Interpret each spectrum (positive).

{"id": "S1", "z": "1+", "pepmass": 232.1711, "m_z": [67.0552,71.0501,81.0707,87.9302,108.0450,123.1172,127.8966,134.0602,148.0757,162.0921,186.0891,204.1747,206.2468,232.1697], "ab": [0.144,0.025,0.175,0.015,0.149,0.105,0.017,0.039,0.790,0.021,0.021,0.283,0.017,1.000], "label": ["C5H7+ (C10H15NO lost)","","C6H9+ (C9H13NO lost)","","C6H6NO+ (C9H16 lost)","C9H15+ (C6H7NO lost)","","C8H8NO+ (C7H14 lost)","C9H10NO+ (C6H12 lost)","","","C14H22N+ (CO lost)","","precursor"]}
Assignment: Composition C15H22NO+; not identified further. RT = 3450 s

{"id": "S2", "z": "1+", "pepmass": 271.2646, "m_z": [55.0553,57.0709,69.0709,71.0865,81.0710,83.0499,83.0864,85.1022,89.0606,95.0866,97.0658,97.1015,103.0759,117.0913,121.1021,131.1074,135.1169,210.1948,211.1894,236.1736,253.1990,271.2630], "ab": [0.177,0.581,0.264,0.305,0.122,0.190,0.219,0.146,0.049,0.132,0.101,0.199,0.390,0.194,0.105,0.095,0.081,0.044,0.116,0.049,0.077,1.000], "label": ["C4H7+","C4H9+","C5H9+","C5H11+","C6H9+ (C11H26O2 lost)","C5H7O+ (C12H28O lost)","C6H11+ (C11H24O2 lost)","C6H13+ (C11H22O2 lost)","","C7H11+ (C10H24O2 lost)","C6H9O+ (C11H26O lost)","C7H13+ (C10H22O2 lost)","C5H11O2+ (C12H24 lost)","C6H13O2+ (C11H22 lost)","C9H13+ (C8H22O2 lost)","C7H15O2+ (C10H20 lost)","C10H15+ (C7H20O2 lost)","","","","","precursor"]}
Assignment: C17H35O2+; most likely C17H34O2 as [M+H]+. No structure assigned. Likely class: Fatty Acyls. RT = 3450 s.
Possible structures for C17H34O2 [M+H]+ (probability): Methyl hexadecanoate, CCCCCCCCCCCCCCCC(=O)OC: 0.38 | not listed: 0.62

{"id": "S3", "z": "1+", "pepmass": 293.0936, "m_z": [205.0763,233.0708,247.1683,251.0816,279.0764,293.0920], "ab": [0.048,0.145,0.010,1.000,0.892,0.234], "label": ["C14H9N2+ (C3H4O3 lost)","C15H9N2O+ (C2H4O2 lost)","","C15H11N2O2+ (C2H2O lost)","C16H11N2O3+ (CH2 lost)","precursor"]}
Assignment: C17H13N2O3+; most likely C17H12N2O3 as [M+H]+. No structure assigned. RT = 3450 s.
Possible structures for C17H12N2O3 [M+H]+ (probability): methyl 1-(furan-3-yl)-9H-pyrido[3,4-b]indole-3-carboxylate, COC(=O)c1cc2c([nH]c3ccccc32)c(-c2ccoc2)n1: 0.38 | methyl 1-(furan-2-yl)-9H-pyrido[3,4-b]indole-3-carboxylate, COC(=O)c1cc2c([nH]c3ccccc32)c(-c2ccco2)n1: 0.21 | not listed: 0.41

{"id": "S4", "z": "1+", "pepmass": 290.2342, "m_z": [55.0554,57.0711,67.0553,69.0710,71.0866,81.0708,83.0863,85.1023,93.0708,95.0862,97.1020,109.1017,121.1017,123.1179,135.1171,165.1651,183.1746,191.1793,209.1899,226.2168,236.2007,254.2119], "ab": [0.073,0.243,0.235,0.201,0.190,0.361,0.300,0.232,0.075,0.683,0.072,0.631,0.391,0.074,0.303,0.163,0.892,0.474,0.886,1.000,0.335,0.834], "label": ["C4H7+","","C5H7+","C5H9+","C5H11+","C6H9+","C6H11+","C6H13+","C7H9+ (C8H23NO4 lost)","C7H11+ (C8H21NO4 lost)","C7H13+ (C8H19NO4 lost)","C8H13+ (C7H19NO4 lost)","C9H13+ (C6H19NO4 lost)","C9H15+ (C6H17NO4 lost)","C10H15+ (C5H17NO4 lost)","C12H21+ (C3H11NO4 lost)","C12H23O+ (C3H9NO3 lost)","C14H23+ (CH9NO4 lost)","C14H25O+ (CH7NO3 lost)","C14H28NO+ (CH2O2 + H2O lost)","C15H26NO+ (3 H2O lost)","C15H28NO2+ (2 H2O lost)"]}
Assignment: Composition C15H32NO4+; not identified further. RT = 3451 s

{"id": "S5", "z": "1+", "pepmass": 254.2123, "m_z": [69.0707,74.0609,83.0863,110.0602,112.8627,121.1017,152.1072,236.0718,236.2010,254.2114], "ab": [0.039,0.268,0.062,0.036,0.033,0.044,0.161,0.045,1.000,0.719], "label": ["","C3H8NO+ (C12H20O lost)","C6H11+ (C9H17NO2 lost)","","","C9H13+ (C6H15NO2 lost)","C9H14NO+ (C6H14O lost)","","C15H26NO+ (H2O lost)","precursor"]}
Assignment: Composition C15H28NO2+; not identified further. RT = 3451 s

{"id": "S6", "z": "1+", "pepmass": 250.1818, "m_z": [67.0552,79.0553,81.0707,84.0452,85.1019,94.0658,108.0449,110.0606,113.0966,120.0812,121.0651,122.0604,123.1171,134.0603,138.0914,141.1275,148.0757,162.0915,167.1432,204.1747,232.1696,250.1800], "ab": [0.055,0.012,0.063,0.019,0.033,0.064,0.062,0.072,0.027,0.018,0.069,1.000,0.034,0.033,0.173,0.042,0.394,0.013,0.015,0.100,0.969,0.062], "label": ["C5H7+ (C10H17NO2 lost)","","C6H9+ (C9H15NO2 lost)","","","C6H8N+ (C9H16O2 lost)","C6H6NO+ (C9H18O lost)","C6H8NO+ (C9H16O lost)","","","C8H9O+ (C7H15NO lost)","C7H8NO+ (C8H16O lost)","","","C8H12NO+ (C7H12O lost)","C9H17O+ (C6H7NO lost)","C9H10NO+ (C6H14O lost)","","","C14H22N+ (CH2O2 lost)","C15H22NO+ (H2O lost)","precursor"]}
Assignment: Composition C15H24NO2+; not identified further. RT = 3451 s

{"id": "S7", "z": "1+", "pepmass": 232.1710, "m_z": [67.0551,71.0499,81.0707,93.0712,94.9921,95.0857,96.0449,108.0448,109.1012,123.1171,134.0598,148.0758,162.0909,197.1898,200.8078,204.1752,232.1695], "ab": [0.179,0.025,0.182,0.015,0.014,0.014,0.013,0.178,0.016,0.085,0.075,0.913,0.031,0.053,0.014,0.260,1.000], "label": ["C5H7+ (C10H15NO lost)","","C6H9+ (C9H13NO lost)","","","","","C6H6NO+ (C9H16 lost)","","C9H15+ (C6H7NO lost)","C8H8NO+ (C7H14 lost)","C9H10NO+ (C6H12 lost)","","","","C14H22N+ (CO lost)","precursor"]}
Assignment: Composition C15H22NO+; not identified further. RT = 3452 s

{"id": "S8", "z": "1+", "pepmass": 271.2644, "m_z": [55.0553,57.0710,69.0709,71.0864,73.0656,81.0708,83.0500,83.0862,84.0532,85.1021,95.0862,97.1018,103.0760,107.0865,117.0912,121.1016,176.1524,210.1928,211.1887,236.1728,253.1997,271.2632], "ab": [0.140,0.522,0.217,0.349,0.052,0.117,0.179,0.202,0.101,0.122,0.108,0.164,0.390,0.050,0.203,0.110,0.048,0.106,0.171,0.120,0.053,1.000], "label": ["C4H7+","C4H9+","C5H9+","C5H11+","C4H9O+ (C13H26O lost)","C6H9+ (C11H26O2 lost)","C5H7O+ (C12H28O lost)","C6H11+ (C11H24O2 lost)","","C6H13+ (C11H22O2 lost)","C7H11+ (C10H24O2 lost)","C7H13+ (C10H22O2 lost)","C5H11O2+ (C12H24 lost)","C8H11+ (C9H24O2 lost)","C6H13O2+ (C11H22 lost)","C9H13+ (C8H22O2 lost)","","","","","","precursor"]}
Assignment: C17H35O2+; most likely C17H34O2 as [M+H]+. No structure assigned. Likely class: Fatty Acyls. RT = 3452 s.
Possible structures for C17H34O2 [M+H]+ (probability): Methyl hexadecanoate, CCCCCCCCCCCCCCCC(=O)OC: 0.37 | not listed: 0.63

{"id": "S9", "z": "1+", "pepmass": 425.2817, "m_z": [115.0938,137.0199,153.9949,164.1079,236.2007,248.2014,262.2179,278.2123,290.2114,308.2220,353.7866,377.2609], "ab": [0.014,0.013,0.012,0.015,0.018,0.067,0.023,0.064,0.383,1.000,0.014,0.025], "label": ["","","","","","C16H26NO+ (C10H11NO2 lost)","","C17H28NO2+ (C9H9NO lost)","C18H28NO2+ (C8H9NO lost)","C18H30NO3+ (C8H7N lost)","",""]}
Assignment: C26H37N2O3+; most likely C26H36N2O3 as [M+H]+. No structure assigned. RT = 3452 s

{"id": "S10", "z": "1+", "pepmass": 254.2120, "m_z": [55.0464,58.9913,74.0611,74.0645,95.0860,100.1124,121.1014,152.1072,155.1072,159.0659,209.1917,226.2194,236.2009,251.1782,254.2114], "ab": [0.038,0.032,0.300,0.040,0.056,0.060,0.061,0.229,0.060,0.046,0.047,0.045,1.000,0.045,0.672], "label": ["","","C3H8NO+ (C12H20O lost)","","C7H11+ (C8H17NO2 lost)","C6H14N+ (C9H14O2 lost)","C9H13+ (C6H15NO2 lost)","C9H14NO+ (C6H14O lost)","C9H15O2+ (C6H13N lost)","","C14H25O+ (CH3NO lost)","","C15H26NO+ (H2O lost)","","precursor"]}
Assignment: Composition C15H28NO2+; not identified further. RT = 3452 s

{"id": "S11", "z": "1+", "pepmass": 250.1817, "m_z": [67.0552,81.0707,84.0452,85.1019,93.0705,94.0658,96.0450,108.0448,110.0605,113.0965,120.0812,121.0651,122.0604,123.1169,134.0603,138.0915,141.1275,148.0758,162.0913,204.1749,232.1696,250.1801], "ab": [0.059,0.060,0.016,0.031,0.013,0.065,0.013,0.070,0.066,0.031,0.018,0.077,0.993,0.033,0.033,0.169,0.044,0.405,0.018,0.107,1.000,0.063], "label": ["C5H7+ (C10H17NO2 lost)","C6H9+ (C9H15NO2 lost)","","","","C6H8N+ (C9H16O2 lost)","","C6H6NO+ (C9H18O lost)","C6H8NO+ (C9H16O lost)","","","C8H9O+ (C7H15NO lost)","C7H8NO+ (C8H16O lost)","","","C8H12NO+ (C7H12O lost)","C9H17O+ (C6H7NO lost)","C9H10NO+ (C6H14O lost)","","C14H22N+ (CH2O2 lost)","C15H22NO+ (H2O lost)","precursor"]}
Assignment: Composition C15H24NO2+; not identified further. RT = 3453 s

{"id": "S12", "z": "1+", "pepmass": 232.1708, "m_z": [67.0553,71.0499,81.0707,82.0292,96.0451,108.0449,109.1016,123.1172,134.0598,148.0758,162.0919,197.1890,204.1745,232.1697], "ab": [0.198,0.025,0.226,0.014,0.014,0.147,0.013,0.076,0.080,0.980,0.025,0.020,0.288,1.000], "label": ["C5H7+ (C10H15NO lost)","","C6H9+ (C9H13NO lost)","","","C6H6NO+ (C9H16 lost)","","C9H15+ (C6H7NO lost)","C8H8NO+ (C7H14 lost)","C9H10NO+ (C6H12 lost)","","","C14H22N+ (CO lost)","precursor"]}
Assignment: Composition C15H22NO+; not identified further. RT = 3453 s

{"id": "S13", "z": "1+", "pepmass": 271.2644, "m_z": [55.0553,57.0709,69.0709,71.0864,73.0655,81.0707,83.0499,83.0863,85.1019,89.0606,95.0861,97.1019,103.0760,109.1017,117.0914,121.1014,131.1068,210.1931,211.1885,236.1726,253.1994,271.2634], "ab": [0.112,0.492,0.182,0.293,0.048,0.101,0.182,0.202,0.148,0.046,0.103,0.125,0.367,0.039,0.222,0.080,0.076,0.087,0.170,0.042,0.099,1.000], "label": ["C4H7+","C4H9+","C5H9+","C5H11+","C4H9O+ (C13H26O lost)","C6H9+ (C11H26O2 lost)","C5H7O+ (C12H28O lost)","C6H11+ (C11H24O2 lost)","C6H13+ (C11H22O2 lost)","","C7H11+ (C10H24O2 lost)","C7H13+ (C10H22O2 lost)","C5H11O2+ (C12H24 lost)","C8H13+ (C9H22O2 lost)","C6H13O2+ (C11H22 lost)","C9H13+ (C8H22O2 lost)","C7H15O2+ (C10H20 lost)","","","","","precursor"]}
Assignment: C17H35O2+; most likely C17H34O2 as [M+H]+. No structure assigned. Likely class: Fatty Acyls. RT = 3453 s.
Possible structures for C17H34O2 [M+H]+ (probability): Methyl hexadecanoate, CCCCCCCCCCCCCCCC(=O)OC: 0.37 | not listed: 0.63

{"id": "S14", "z": "1+", "pepmass": 293.0933, "m_z": [205.0761,233.0706,247.1704,251.0815,279.0765,293.0916], "ab": [0.094,0.172,0.018,1.000,0.953,0.218], "label": ["C14H9N2+ (C3H4O3 lost)","C15H9N2O+ (C2H4O2 lost)","","C15H11N2O2+ (C2H2O lost)","C16H11N2O3+ (CH2 lost)","precursor"]}
Assignment: C17H13N2O3+; most likely C17H12N2O3 as [M+H]+. No structure assigned. RT = 3453 s.
Possible structures for C17H12N2O3 [M+H]+ (probability): methyl 1-(furan-3-yl)-9H-pyrido[3,4-b]indole-3-carboxylate, COC(=O)c1cc2c([nH]c3ccccc32)c(-c2ccoc2)n1: 0.38 | methyl 1-(furan-2-yl)-9H-pyrido[3,4-b]indole-3-carboxylate, COC(=O)c1cc2c([nH]c3ccccc32)c(-c2ccco2)n1: 0.21 | not listed: 0.41

{"id": "S15", "z": "1+", "pepmass": 270.2100, "m_z": [81.0705,83.0500,83.0863,93.0706,95.0862,97.1020,109.1017,111.0444,119.0860,121.0652,121.1016,135.1171,137.0597,175.1485,191.1792,193.1588,207.1749,209.1902,210.1853,217.1594,235.1694,252.1959], "ab": [0.111,1.000,0.136,0.075,0.280,0.136,0.144,0.137,0.100,0.085,0.130,0.090,0.150,0.288,0.128,0.205,0.099,0.448,0.706,0.075,0.280,0.337], "label": ["C6H9+ (C9H19NO3 lost)","C5H7O+ (C10H21NO2 lost)","C6H11+ (C9H17NO3 lost)","C7H9+ (C8H19NO3 lost)","C7H11+ (C8H17NO3 lost)","C7H13+ (C8H15NO3 lost)","C8H13+ (C7H15NO3 lost)","C6H7O2+ (C9H21NO lost)","C9H11+ (C6H17NO3 lost)","C8H9O+ (C7H19NO2 lost)","C9H13+ (C6H15NO3 lost)","C10H15+ (C5H13NO3 lost)","C8H9O2+ (C7H19NO lost)","C13H19+ (C2H9NO3 lost)","C14H23+ (CH5NO3 lost)","C13H21O+ (C2H7NO2 lost)","C14H23O+ (CH5NO2 lost)","C14H25O+ (CH3NO2 lost)","C13H24NO+ (C2H4O2 lost)","C15H21O+ (2 H2O + NH3 lost)","C15H23O2+ (H2O + NH3 lost)","C15H26NO2+ (H2O lost)"]}
Assignment: Composition C15H28NO3+; not identified further. RT = 3453 s

{"id": "S16", "z": "1+", "pepmass": 425.2817, "m_z": [130.0958,143.9475,236.1997,248.2014,278.2122,290.2115,308.2219,322.0477,377.2563], "ab": [0.011,0.013,0.015,0.074,0.062,0.364,1.000,0.015,0.024], "label": ["","","","C16H26NO+ (C10H11NO2 lost)","C17H28NO2+ (C9H9NO lost)","C18H28NO2+ (C8H9NO lost)","C18H30NO3+ (C8H7N lost)","",""]}
Assignment: C26H37N2O3+; most likely C26H36N2O3 as [M+H]+. No structure assigned. RT = 3454 s

{"id": "S17", "z": "1+", "pepmass": 250.1816, "m_z": [67.0552,79.0552,81.0707,84.0452,85.1020,94.0658,96.0449,108.0449,110.0606,113.0966,120.0814,121.0652,122.0604,123.1170,134.0604,138.0915,141.1275,148.0757,167.1429,204.1748,232.1696,250.1802], "ab": [0.055,0.014,0.055,0.017,0.031,0.060,0.015,0.070,0.065,0.027,0.023,0.073,0.975,0.031,0.029,0.170,0.043,0.385,0.014,0.104,1.000,0.070], "label": ["C5H7+ (C10H17NO2 lost)","","C6H9+ (C9H15NO2 lost)","","","C6H8N+ (C9H16O2 lost)","","C6H6NO+ (C9H18O lost)","C6H8NO+ (C9H16O lost)","","","C8H9O+ (C7H15NO lost)","C7H8NO+ (C8H16O lost)","","","C8H12NO+ (C7H12O lost)","C9H17O+ (C6H7NO lost)","C9H10NO+ (C6H14O lost)","","C14H22N+ (CH2O2 lost)","C15H22NO+ (H2O lost)","precursor"]}
Assignment: Composition C15H24NO2+; not identified further. RT = 3454 s

{"id": "S18", "z": "1+", "pepmass": 232.1708, "m_z": [67.0552,77.1041,81.0708,95.0857,96.0448,106.0653,108.0449,123.1172,134.0601,148.0758,162.0919,197.1894,204.1748,232.1696], "ab": [0.163,0.011,0.175,0.010,0.011,0.013,0.144,0.095,0.059,0.865,0.016,0.014,0.263,1.000], "label": ["C5H7+ (C10H15NO lost)","","C6H9+ (C9H13NO lost)","","","","C6H6NO+ (C9H16 lost)","C9H15+ (C6H7NO lost)","C8H8NO+ (C7H14 lost)","C9H10NO+ (C6H12 lost)","","","C14H22N+ (CO lost)","precursor"]}
Assignment: Composition C15H22NO+; not identified further. RT = 3454 s

{"id": "S19", "z": "1+", "pepmass": 271.2644, "m_z": [55.0553,57.0710,69.0710,71.0865,81.0707,83.0499,83.0863,84.0534,85.1019,89.0605,95.0862,97.1018,103.0760,117.0916,131.1068,176.1516,194.1621,210.1933,211.1888,236.1738,253.1996,271.2632], "ab": [0.162,0.557,0.258,0.277,0.142,0.244,0.213,0.046,0.179,0.052,0.112,0.144,0.380,0.263,0.080,0.087,0.049,0.052,0.232,0.082,0.117,1.000], "label": ["C4H7+","C4H9+","C5H9+","C5H11+","C6H9+ (C11H26O2 lost)","C5H7O+ (C12H28O lost)","C6H11+ (C11H24O2 lost)","","C6H13+ (C11H22O2 lost)","","C7H11+ (C10H24O2 lost)","C7H13+ (C10H22O2 lost)","C5H11O2+ (C12H24 lost)","C6H13O2+ (C11H22 lost)","C7H15O2+ (C10H20 lost)","","","","","","","precursor"]}
Assignment: C17H35O2+; most likely C17H34O2 as [M+H]+. No structure assigned. Likely class: Fatty Acyls. RT = 3454 s.
Possible structures for C17H34O2 [M+H]+ (probability): Methyl hexadecanoate, CCCCCCCCCCCCCCCC(=O)OC: 0.37 | not listed: 0.63

{"id": "S20", "z": "1+", "pepmass": 293.0932, "m_z": [158.8273,205.0760,233.0711,247.1706,251.0816,279.0764,293.0923], "ab": [0.012,0.051,0.163,0.013,1.000,0.913,0.212], "label": ["","C14H9N2+ (C3H4O3 lost)","C15H9N2O+ (C2H4O2 lost)","","C15H11N2O2+ (C2H2O lost)","C16H11N2O3+ (CH2 lost)","precursor"]}
Assignment: C17H13N2O3+; most likely C17H12N2O3 as [M+H]+. No structure assigned. RT = 3455 s.
Possible structures for C17H12N2O3 [M+H]+ (probability): methyl 1-(furan-3-yl)-9H-pyrido[3,4-b]indole-3-carboxylate, COC(=O)c1cc2c([nH]c3ccccc32)c(-c2ccoc2)n1: 0.38 | methyl 1-(furan-2-yl)-9H-pyrido[3,4-b]indole-3-carboxylate, COC(=O)c1cc2c([nH]c3ccccc32)c(-c2ccco2)n1: 0.21 | not listed: 0.41

{"id": "S21", "z": "1+", "pepmass": 266.2126, "m_z": [57.0709,71.0867,95.0865,96.0814,126.0553,150.0909,155.1430,178.1228,182.1177,183.1387,192.1388,196.2062,220.1695,231.9245,238.1801,248.2008,266.2115], "ab": [0.019,0.022,0.026,0.021,0.039,0.020,0.034,0.031,0.111,0.024,0.099,0.020,0.022,0.020,0.035,0.274,1.000], "label": ["C4H9+","C5H11+ (C11H17NO2 lost)","C7H11+ (C9H17NO2 lost)","C6H10N+ (C10H18O2 lost)","C6H8NO2+ (C10H20 lost)","C9H12NO+ (C7H16O lost)","C10H19O+ (C6H9NO lost)","C11H16NO+ (C5H12O lost)","C10H16NO2+ (C6H12 lost)","C11H19O2+ (C5H9N lost)","C12H18NO+ (C4H10O lost)","C13H26N+ (C3H2O2 lost)","C14H22NO+ (C2H6O lost)","","C14H24NO2+ (C2H4 lost)","C16H26NO+ (H2O lost)","precursor"]}
Assignment: Composition C16H28NO2+; not identified further. RT = 3455 s

{"id": "S22", "z": "1+", "pepmass": 250.1815, "m_z": [67.0552,81.0707,84.0452,85.1020,94.0658,96.0451,108.0448,110.0605,113.0966,120.0809,121.0651,122.0603,123.1171,134.0602,138.0914,141.1274,148.0757,162.0913,167.1430,204.1747,232.1695,250.1800], "ab": [0.047,0.058,0.019,0.029,0.064,0.016,0.070,0.068,0.027,0.017,0.080,0.996,0.030,0.035,0.174,0.050,0.382,0.013,0.016,0.101,1.000,0.057], "label": ["C5H7+ (C10H17NO2 lost)","C6H9+ (C9H15NO2 lost)","","","C6H8N+ (C9H16O2 lost)","","C6H6NO+ (C9H18O lost)","C6H8NO+ (C9H16O lost)","","","C8H9O+ (C7H15NO lost)","C7H8NO+ (C8H16O lost)","","","C8H12NO+ (C7H12O lost)","C9H17O+ (C6H7NO lost)","C9H10NO+ (C6H14O lost)","","","C14H22N+ (CH2O2 lost)","C15H22NO+ (H2O lost)","precursor"]}
Assignment: Composition C15H24NO2+; not identified further. RT = 3456 s

{"id": "S23", "z": "1+", "pepmass": 232.1707, "m_z": [67.0552,81.0707,82.0294,93.0703,95.0861,108.0449,109.1018,110.0607,122.0603,123.1173,134.0603,134.0969,136.0756,148.0758,162.0917,204.1748,232.1697], "ab": [0.170,0.187,0.015,0.014,0.011,0.168,0.018,0.012,0.018,0.068,0.073,0.023,0.011,0.900,0.020,0.282,1.000], "label": ["C5H7+ (C10H15NO lost)","C6H9+ (C9H13NO lost)","","","","C6H6NO+ (C9H16 lost)","","","","C9H15+ (C6H7NO lost)","C8H8NO+ (C7H14 lost)","","","C9H10NO+ (C6H12 lost)","","C14H22N+ (CO lost)","precursor"]}
Assignment: Composition C15H22NO+; not identified further. RT = 3456 s

{"id": "S24", "z": "1+", "pepmass": 293.0931, "m_z": [205.0759,233.0709,247.1694,251.0815,270.0385,279.0763,293.0919], "ab": [0.047,0.147,0.056,1.000,0.012,0.894,0.225], "label": ["C14H9N2+ (C3H4O3 lost)","C15H9N2O+ (C2H4O2 lost)","","C15H11N2O2+ (C2H2O lost)","","C16H11N2O3+ (CH2 lost)","precursor"]}
Assignment: C17H13N2O3+; most likely C17H12N2O3 as [M+H]+. No structure assigned. RT = 3456 s.
Possible structures for C17H12N2O3 [M+H]+ (probability): methyl 1-(furan-3-yl)-9H-pyrido[3,4-b]indole-3-carboxylate, COC(=O)c1cc2c([nH]c3ccccc32)c(-c2ccoc2)n1: 0.38 | methyl 1-(furan-2-yl)-9H-pyrido[3,4-b]indole-3-carboxylate, COC(=O)c1cc2c([nH]c3ccccc32)c(-c2ccco2)n1: 0.21 | not listed: 0.41

{"id": "S25", "z": "1+", "pepmass": 250.1815, "m_z": [67.0552,79.0551,81.0707,84.0451,85.1019,94.0658,96.0451,108.0449,110.0606,113.0968,120.0811,121.0652,122.0604,123.1170,134.0602,138.0914,141.1275,148.0757,167.1427,204.1749,232.1696,250.1798], "ab": [0.052,0.015,0.062,0.020,0.031,0.069,0.014,0.067,0.063,0.023,0.020,0.078,0.992,0.033,0.032,0.182,0.044,0.383,0.014,0.104,1.000,0.058], "label": ["C5H7+ (C10H17NO2 lost)","","C6H9+ (C9H15NO2 lost)","","","C6H8N+ (C9H16O2 lost)","","C6H6NO+ (C9H18O lost)","C6H8NO+ (C9H16O lost)","","","C8H9O+ (C7H15NO lost)","C7H8NO+ (C8H16O lost)","","","C8H12NO+ (C7H12O lost)","C9H17O+ (C6H7NO lost)","C9H10NO+ (C6H14O lost)","","C14H22N+ (CH2O2 lost)","C15H22NO+ (H2O lost)","precursor"]}
Assignment: Composition C15H24NO2+; not identified further. RT = 3457 s

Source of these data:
Sample origin: Streptomyces coelicolor
MS platform: Diones UltiMate 3000
Study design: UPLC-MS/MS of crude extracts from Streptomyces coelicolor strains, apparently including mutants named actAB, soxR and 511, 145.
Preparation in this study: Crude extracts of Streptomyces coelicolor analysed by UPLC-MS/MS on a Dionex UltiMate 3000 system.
Study: Streptomyces data August 2019
